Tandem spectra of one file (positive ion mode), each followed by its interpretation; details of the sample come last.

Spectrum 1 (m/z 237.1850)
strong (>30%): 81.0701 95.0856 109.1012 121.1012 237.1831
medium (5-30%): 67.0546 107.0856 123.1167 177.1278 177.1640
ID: C15H25O2+; most likely C15H24O2 as [M+H]+. No structure assigned. RT = 208 s.
Peak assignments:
  67.0546 C5H7+ (loss of C10H18O2)
  81.0701 C6H9+ (loss of C9H16O2)
  95.0856 C7H11+ (loss of C8H14O2)
  107.0856 C8H11+ (loss of C7H14O2)
  109.1012 C8H13+ (loss of C7H12O2)
  121.1012 C9H13+ (loss of C6H12O2)
  123.1167 C9H15+ (loss of C6H10O2)
  177.1278 C12H17O+ (loss of C3H8O)
  177.1640 C13H21+ (loss of C2H4O2)
  237.1831 C15H25O2+ (precursor)

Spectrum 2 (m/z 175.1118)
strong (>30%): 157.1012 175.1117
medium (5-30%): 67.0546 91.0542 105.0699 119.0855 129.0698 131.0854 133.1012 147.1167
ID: Composition C12H15O+; not identified further. May be an in-source fragment. RT = 201 s.
Peak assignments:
  67.0546 C5H7+ (loss of C7H8O)
  91.0542 C7H7+ (loss of C5H8O)
  105.0699 C8H9+ (loss of C4H6O)
  119.0855 C9H11+ (loss of C3H4O)
  129.0698 C10H9+ (loss of C2H6O)
  131.0854 C10H11+ (loss of C2H4O)
  133.1012 C10H13+ (loss of C2H2O)
  147.1167 C11H15+ (loss of CO)
  157.1012 C12H13+ (loss of H2O)
  175.1117 C12H15O+ (precursor)

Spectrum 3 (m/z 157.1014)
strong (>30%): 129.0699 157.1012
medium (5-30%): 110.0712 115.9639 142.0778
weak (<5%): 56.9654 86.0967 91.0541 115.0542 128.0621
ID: Composition C12H13+; not identified further. RT = 201 s.
Peak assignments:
  91.0541 C7H7+ (loss of C5H6)
  115.0542 C9H7+ (loss of C3H6)
  129.0699 C10H9+ (loss of C2H4)
  142.0778 C11H10+•
  157.1012 C12H13+ (precursor)

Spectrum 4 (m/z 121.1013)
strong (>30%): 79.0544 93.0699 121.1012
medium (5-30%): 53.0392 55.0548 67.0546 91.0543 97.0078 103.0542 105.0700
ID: Composition C9H13+; not identified further. RT = 200 s.
Peak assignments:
  53.0392 C4H5+ (loss of C5H8)
  55.0548 C4H7+ (loss of C5H6)
  67.0546 C5H7+ (loss of C4H6)
  79.0544 C6H7+ (loss of C3H6)
  91.0543 C7H7+ (loss of C2H6)
  93.0699 C7H9+ (loss of C2H4)
  105.0700 C8H9+ (loss of CH4)
  121.1012 C9H13+ (precursor)

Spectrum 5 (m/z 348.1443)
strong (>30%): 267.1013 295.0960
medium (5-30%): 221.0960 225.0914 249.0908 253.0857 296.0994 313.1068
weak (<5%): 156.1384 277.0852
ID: Composition C18H22NO6+; not identified further. RT = 203 s.
Peak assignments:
  221.0960 C16H13O+ (loss of C2H9NO5)
  225.0914 C15H13O2+ (loss of C3H9NO4)
  249.0908 C17H13O2+ (loss of CH9NO4)
  253.0857 C16H13O3+ (loss of C2H9NO3)
  267.1013 C17H15O3+ (loss of CH7NO3)
  277.0852 C18H13O3+ (loss of H9NO3)
  295.0960 C18H15O4+ (loss of 2 H2O + NH3)
  313.1068 C18H17O5+ (loss of H2O + NH3)

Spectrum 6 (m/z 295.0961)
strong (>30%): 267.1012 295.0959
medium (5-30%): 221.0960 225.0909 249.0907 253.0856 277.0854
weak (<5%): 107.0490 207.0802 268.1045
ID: Composition C18H15O4+; not identified further. RT = 203 s.
Peak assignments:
  107.0490 C7H7O+ (loss of C11H8O3)
  207.0802 C15H11O+ (loss of C3H4O3)
  221.0960 C16H13O+ (loss of C2H2O3)
  225.0909 C15H13O2+ (loss of C3H2O2)
  249.0907 C17H13O2+ (loss of CH2O2)
  253.0856 C16H13O3+ (loss of C2H2O)
  267.1012 C17H15O3+ (loss of CO)
  277.0854 C18H13O3+ (loss of H2O)
  295.0959 C18H15O4+ (precursor)

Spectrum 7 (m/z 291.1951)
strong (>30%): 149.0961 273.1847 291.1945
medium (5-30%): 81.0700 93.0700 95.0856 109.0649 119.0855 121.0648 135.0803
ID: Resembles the [M+H-2H2O]+ spectrum of FA 18:2;O3 (m/z 293.2111); the precursor differs by -H2. (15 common, 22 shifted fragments) Ion formula C18H27O3+. The formula is firmer than the structure. RT = 204 s.
Peak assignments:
  81.0700 C6H9+
  93.0700 C7H9+ (loss of C11H18O3)
  95.0856 C7H11+ (loss of C11H16O3)
  109.0649 C7H9O+ (loss of C11H18O2)
  119.0855 C9H11+ (loss of C9H16O3)
  121.0648 C8H9O+ (loss of C10H18O2)
  135.0803 C9H11O+ (loss of C9H16O2)
  149.0961 C10H13O+ (loss of C8H14O2)
  273.1847 C18H25O2+ (loss of H2O)
  291.1945 C18H27O3+ (precursor)

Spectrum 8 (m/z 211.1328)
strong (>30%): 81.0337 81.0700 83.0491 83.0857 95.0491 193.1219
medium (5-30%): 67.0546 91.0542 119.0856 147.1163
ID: Composition C12H19O3+; not identified further. RT = 206 s.
Peak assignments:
  67.0546 C5H7+ (loss of C7H12O3)
  81.0337 C5H5O+ (loss of C7H14O2)
  81.0700 C6H9+ (loss of C6H10O3)
  83.0491 C5H7O+ (loss of C7H12O2)
  83.0857 C6H11+ (loss of C6H8O3)
  91.0542 C7H7+ (loss of C5H12O3)
  95.0491 C6H7O+ (loss of C6H12O2)
  119.0856 C9H11+ (loss of C3H8O3)
  147.1163 C11H15+ (loss of CH2O2 + H2O)
  193.1219 C12H17O2+ (loss of H2O)

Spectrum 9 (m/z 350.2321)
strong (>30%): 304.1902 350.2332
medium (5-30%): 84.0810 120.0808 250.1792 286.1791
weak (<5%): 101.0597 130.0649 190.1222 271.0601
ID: Composition C20H32NO4+; not identified further. RT = 200 s.
Peak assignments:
  84.0810 C5H10N+
  101.0597 C5H9O2+
  120.0808 C8H10N+
  130.0649 C9H8N+
  190.1222 C12H16NO+ (loss of C8H16O3)
  250.1792 C15H24NO2+ (loss of C5H8O2)
  286.1791 C18H24NO2+ (loss of C2H8O2)
  304.1902 C18H26NO3+ (loss of C2H6O)
  350.2332 C20H32NO4+ (precursor)

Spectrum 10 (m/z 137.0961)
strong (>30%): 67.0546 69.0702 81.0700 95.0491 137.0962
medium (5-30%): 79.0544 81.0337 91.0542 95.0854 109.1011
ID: Composition C9H13O+; not identified further. RT = 206 s.
Peak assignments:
  67.0546 C5H7+ (loss of C4H6O)
  69.0702 C5H9+ (loss of C4H4O)
  79.0544 C6H7+ (loss of C3H6O)
  81.0337 C5H5O+ (loss of C4H8)
  81.0700 C6H9+ (loss of C3H4O)
  91.0542 C7H7+ (loss of C2H6O)
  95.0491 C6H7O+ (loss of C3H6)
  95.0854 C7H11+ (loss of C2H2O)
  109.1011 C8H13+ (loss of CO)
  137.0962 C9H13O+ (precursor)

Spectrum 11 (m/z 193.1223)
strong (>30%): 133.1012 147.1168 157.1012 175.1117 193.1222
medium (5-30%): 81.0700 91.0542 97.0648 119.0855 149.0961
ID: Composition C12H17O2+; not identified further. RT = 201 s.
Peak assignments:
  81.0700 C6H9+ (loss of C6H8O2)
  91.0542 C7H7+ (loss of C5H10O2)
  97.0648 C6H9O+ (loss of C6H8O)
  119.0855 C9H11+ (loss of C3H6O2)
  133.1012 C10H13+ (loss of C2H4O2)
  147.1168 C11H15+ (loss of CH2O2)
  149.0961 C10H13O+ (loss of C2H4O)
  157.1012 C12H13+ (loss of 2 H2O)
  175.1117 C12H15O+ (loss of H2O)
  193.1222 C12H17O2+ (precursor)

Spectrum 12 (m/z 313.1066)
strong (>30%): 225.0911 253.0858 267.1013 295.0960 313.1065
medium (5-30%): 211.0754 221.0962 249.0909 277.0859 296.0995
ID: C18H17O5+; most likely C18H16O5 as [M+H]+. No structure assigned. RT = 203 s.
Peak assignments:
  211.0754 C14H11O2+ (loss of C4H6O3)
  221.0962 C16H13O+ (loss of C2H4O4)
  225.0911 C15H13O2+ (loss of C3H4O3)
  249.0909 C17H13O2+ (loss of CH2O2 + H2O)
  253.0858 C16H13O3+ (loss of C2H4O2)
  267.1013 C17H15O3+ (loss of CH2O2)
  277.0859 C18H13O3+ (loss of 2 H2O)
  295.0960 C18H15O4+ (loss of H2O)
  313.1065 C18H17O5+ (precursor)

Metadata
Species: Mus musculus
Instrument: Q Exactive
Material: stool
Method: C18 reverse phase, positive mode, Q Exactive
Sleep: sleep deprivation
Time: necropsy
Extract: methanol-water (1:1)
Strain: C57BL/6N
Latitude and longitude as deposited: 42.06 N, 87.67 W
Treatment: MV
Study: ONR Primary - Stool
Accession: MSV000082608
